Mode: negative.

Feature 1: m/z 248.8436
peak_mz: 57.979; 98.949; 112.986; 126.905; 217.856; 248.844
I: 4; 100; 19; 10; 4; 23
Unassigned. RT 1418 s. CE 37.

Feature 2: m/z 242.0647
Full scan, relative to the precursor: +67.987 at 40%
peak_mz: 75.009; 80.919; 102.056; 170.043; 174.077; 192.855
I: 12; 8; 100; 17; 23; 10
Likely formula C7H13NO4 ([M-H+HCOONa]-, ion C8H13NNaO6-). Class: Carboxylic acids and derivatives. This ion alone may not settle the call. RT 1442 s. CE 37.
Annotated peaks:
174.077 C7H12NO4-
170.043 C5H9NNaO4-
102.056 C4H8NO2-
75.009 C2H3O3-

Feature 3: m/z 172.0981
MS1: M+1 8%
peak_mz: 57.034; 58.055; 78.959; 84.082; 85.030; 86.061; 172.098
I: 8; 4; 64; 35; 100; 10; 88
Likely formula C8H15NO3 ([M-H]-, ion C8H14NO3-). RT 1374 s. CE 37.
Candidates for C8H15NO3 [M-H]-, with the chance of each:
48% CC(C)(C(=O)O)N1CCOCC1
8% 4-morpholin-4-ylbutanoic acid, O=C(O)CCCN1CCOCC1
3% 2-[(E)-butan-2-ylideneamino]oxy-2-methylpropanoic acid, CCC(C)=NOC(C)(C)C(=O)O
41% not listed
Annotated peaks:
172.098 C8H14NO3- (precursor)
86.061 C4H8NO-
85.030 C4H5O2-
84.082 C5H10N-
57.034 C3H5O-

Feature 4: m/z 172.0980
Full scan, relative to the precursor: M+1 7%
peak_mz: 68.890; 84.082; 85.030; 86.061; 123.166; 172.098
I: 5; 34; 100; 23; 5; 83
Ion formula C8H14NO3-; adduct and structure open. RT 1448 s. CE 37.
Annotated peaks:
172.098 C8H14NO3- (precursor)
86.061 C4H8NO-
85.030 C4H5O2-
84.082 C5H10N-

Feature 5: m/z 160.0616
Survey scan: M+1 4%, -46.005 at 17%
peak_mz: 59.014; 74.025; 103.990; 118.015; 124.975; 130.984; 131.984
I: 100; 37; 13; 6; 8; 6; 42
Ion formula C6H10NO4-; adduct and structure open. RT 1435 s. CE 37.
Annotated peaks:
118.015 C3H4NO4-
74.025 C2H4NO2-
59.014 C2H3O2-

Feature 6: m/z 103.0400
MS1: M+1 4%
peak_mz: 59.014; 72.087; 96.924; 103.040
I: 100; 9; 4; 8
Ion formula C4H7O3-; adduct and structure open. RT 1392 s. CE 37.
Annotated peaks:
103.040 C4H7O3- (precursor)
59.014 C2H3O2-

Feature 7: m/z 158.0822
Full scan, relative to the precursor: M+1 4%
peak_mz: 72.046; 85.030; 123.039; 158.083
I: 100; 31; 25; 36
Ion formula C7H12NO3-; adduct and structure open. RT 1327 s. CE 37.
Annotated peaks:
158.083 C7H12NO3- (precursor)
85.030 C4H5O2-
72.046 C3H6NO-

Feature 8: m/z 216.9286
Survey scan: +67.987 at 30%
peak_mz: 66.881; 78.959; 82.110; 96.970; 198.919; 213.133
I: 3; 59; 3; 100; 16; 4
Unassigned. RT 1428 s. CE 37.

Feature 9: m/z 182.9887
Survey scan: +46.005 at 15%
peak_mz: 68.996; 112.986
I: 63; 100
Ion formula C3HF6O2-; adduct and structure open. RT 1452 s. CE 37.
Annotated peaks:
112.986 C2F3O2-
68.996 CF3-

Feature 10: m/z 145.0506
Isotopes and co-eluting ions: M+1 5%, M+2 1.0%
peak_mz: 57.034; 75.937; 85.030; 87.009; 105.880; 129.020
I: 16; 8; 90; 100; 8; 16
Ion formula C6H9O4-; adduct and structure open. RT 1392 s. CE 37.
Annotated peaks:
129.020 C5H5O4-
87.009 C3H3O3-
85.030 C4H5O2-
57.034 C3H5O-

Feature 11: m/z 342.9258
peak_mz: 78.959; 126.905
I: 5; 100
Unknown. RT 1366 s. CE 37.

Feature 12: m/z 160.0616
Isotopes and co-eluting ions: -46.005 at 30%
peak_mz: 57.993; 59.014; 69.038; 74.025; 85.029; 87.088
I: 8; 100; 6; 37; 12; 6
Ion formula C6H10NO4-; adduct and structure open. RT 1410 s. CE 37.
Annotated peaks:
85.029 C4H5O2-
74.025 C2H4NO2-
59.014 C2H3O2-
57.993 CNO2-

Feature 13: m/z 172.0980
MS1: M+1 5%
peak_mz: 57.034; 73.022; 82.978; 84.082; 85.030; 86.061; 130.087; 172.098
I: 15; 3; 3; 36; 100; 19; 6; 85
Likely formula C8H15NO3 ([M-H]-, ion C8H14NO3-). RT 1349 s. CE 37.
Candidates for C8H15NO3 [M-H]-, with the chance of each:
33% CC(C)(C(=O)O)N1CCOCC1
67% not listed
Annotated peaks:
172.098 C8H14NO3- (precursor)
130.087 C6H12NO2-
86.061 C4H8NO-
85.030 C4H5O2-
84.082 C5H10N-
57.034 C3H5O-

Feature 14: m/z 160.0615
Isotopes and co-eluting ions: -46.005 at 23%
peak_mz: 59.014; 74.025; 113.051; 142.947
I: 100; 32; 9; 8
Ion formula C6H10NO4-; adduct and structure open. RT 1379 s. CE 37.
Annotated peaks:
74.025 C2H4NO2-
59.014 C2H3O2-

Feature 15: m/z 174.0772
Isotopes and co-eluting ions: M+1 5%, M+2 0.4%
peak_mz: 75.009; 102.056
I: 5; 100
Likely formula C7H13NO4 ([M-H]-, ion C7H12NO4-). Class: Carboxylic acids and derivatives. RT 1424 s. CE 37.
Annotated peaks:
102.056 C4H8NO2-
75.009 C2H3O3-

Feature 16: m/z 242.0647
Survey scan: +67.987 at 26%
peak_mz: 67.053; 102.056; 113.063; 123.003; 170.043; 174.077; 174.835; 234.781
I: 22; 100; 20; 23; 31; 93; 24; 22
Likely formula C7H13NO4 ([M-H+HCOONa]-, ion C8H13NNaO6-). Class: Carboxylic acids and derivatives. This ion alone may not settle the call. RT 1417 s. CE 37.
Annotated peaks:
174.077 C7H12NO4-
170.043 C5H9NNaO4-
102.056 C4H8NO2-

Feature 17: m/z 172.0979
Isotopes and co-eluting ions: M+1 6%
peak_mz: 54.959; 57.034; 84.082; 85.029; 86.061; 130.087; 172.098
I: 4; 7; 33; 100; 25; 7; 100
Ion formula C8H14NO3-; adduct and structure open. RT 1423 s. CE 37.
Annotated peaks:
172.098 C8H14NO3- (precursor)
130.087 C6H12NO2-
86.061 C4H8NO-
85.029 C4H5O2-
84.082 C5H10N-
57.034 C3H5O-

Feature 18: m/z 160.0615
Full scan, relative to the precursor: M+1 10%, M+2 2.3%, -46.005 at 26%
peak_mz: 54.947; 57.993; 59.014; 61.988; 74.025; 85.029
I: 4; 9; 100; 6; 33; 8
Ion formula C6H10NO4-; adduct and structure open. RT 1346 s. CE 37.
Annotated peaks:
85.029 C4H5O2-
74.025 C2H4NO2-
59.014 C2H3O2-
57.993 CNO2-

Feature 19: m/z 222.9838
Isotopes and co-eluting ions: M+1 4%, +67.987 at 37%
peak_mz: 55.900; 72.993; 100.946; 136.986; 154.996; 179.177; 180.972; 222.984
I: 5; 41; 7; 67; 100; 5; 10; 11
No confident match or formula. RT 1437 s. CE 37.

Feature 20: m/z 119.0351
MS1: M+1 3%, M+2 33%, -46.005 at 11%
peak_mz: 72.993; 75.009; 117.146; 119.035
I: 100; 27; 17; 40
Ion formula C4H7O4-; adduct and structure open. RT 1354 s. CE 37.
Annotated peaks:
119.035 C4H7O4- (precursor)
75.009 C2H3O3-
72.993 C2HO3-

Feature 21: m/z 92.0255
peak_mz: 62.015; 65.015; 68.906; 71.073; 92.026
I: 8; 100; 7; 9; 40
Likely formula C4H3N3 ([M-H]-, ion C4H2N3-). RT 1436 s. CE 37.
Candidates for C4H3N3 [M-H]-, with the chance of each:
14% 2-(aminomethylidene)propanedinitrile, N#CC(C#N)=CN
4% 1H-pyrazole-3-carbonitrile, N#Cc1cc[nH]n1
82% not listed
Annotated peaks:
92.026 C4H2N3- (precursor)
65.015 C3HN2-

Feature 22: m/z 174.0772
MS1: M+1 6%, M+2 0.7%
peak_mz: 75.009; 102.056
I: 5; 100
Likely formula C7H13NO4 ([M-H]-, ion C7H12NO4-). Class: Carboxylic acids and derivatives. RT 1399 s. CE 37.
Annotated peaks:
102.056 C4H8NO2-
75.009 C2H3O3-

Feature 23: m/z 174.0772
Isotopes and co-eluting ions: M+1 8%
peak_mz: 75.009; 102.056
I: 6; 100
Likely formula C7H13NO4 ([M-H]-, ion C7H12NO4-). Class: Carboxylic acids and derivatives. RT 1375 s. CE 37.
Annotated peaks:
102.056 C4H8NO2-
75.009 C2H3O3-

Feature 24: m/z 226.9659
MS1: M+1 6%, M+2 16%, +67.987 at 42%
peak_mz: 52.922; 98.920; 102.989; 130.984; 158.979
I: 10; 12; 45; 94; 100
No annotation. RT 1456 s. CE 37.

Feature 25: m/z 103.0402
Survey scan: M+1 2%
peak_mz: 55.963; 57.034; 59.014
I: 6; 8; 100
Ion formula C4H7O3-; adduct and structure open. RT 1442 s. CE 37.
Annotated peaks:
59.014 C2H3O2-
57.034 C3H5O-

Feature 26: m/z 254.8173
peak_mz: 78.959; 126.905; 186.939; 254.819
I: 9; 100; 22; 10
No annotation. RT 1409 s. CE 37.

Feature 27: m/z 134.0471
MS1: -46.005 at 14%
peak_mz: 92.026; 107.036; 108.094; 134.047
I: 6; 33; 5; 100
Ion formula C5H4N5-; adduct and structure open. RT 1345 s. CE 37.
Annotated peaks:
134.047 C5H4N5- (precursor)
107.036 C4H3N4-
92.026 C4H2N3-

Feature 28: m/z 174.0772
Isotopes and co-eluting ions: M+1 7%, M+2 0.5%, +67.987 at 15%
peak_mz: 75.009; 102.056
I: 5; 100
Likely formula C7H13NO4 ([M-H]-, ion C7H12NO4-). Class: Carboxylic acids and derivatives. RT 1449 s. CE 37.
Annotated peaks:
102.056 C4H8NO2-
75.009 C2H3O3-

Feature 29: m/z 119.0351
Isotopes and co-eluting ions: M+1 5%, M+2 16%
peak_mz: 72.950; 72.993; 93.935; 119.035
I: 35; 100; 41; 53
Ion formula C4H7O4-; adduct and structure open. RT 1431 s. CE 37.
Annotated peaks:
119.035 C4H7O4- (precursor)
72.993 C2HO3-

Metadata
Organism: Mus musculus
Mass spectrometer: Thermo Q Exactive Plus Orbitrap
Study design: Primary hepatocytes from GLS2 knockout and wild-type mice were compared after a glutamine-free period and 60 min of glutamine resupply. The aim was to find metabolite features altered by GLS2 loss and to test a retention time prediction model for identifying them.
Sample: time: 60 min after glutamine; treatment: 5 mM glutamine resupply after glutamine-free medium; material: primary hepatocytes; genotype: wild type; chromatography: Other; HILICpak VT50 2D column (150 mm x 2.0 mm, 5 µm particle size, Shodex, Japan)
Title: GLS2KO vs WT mouse hepatocytes
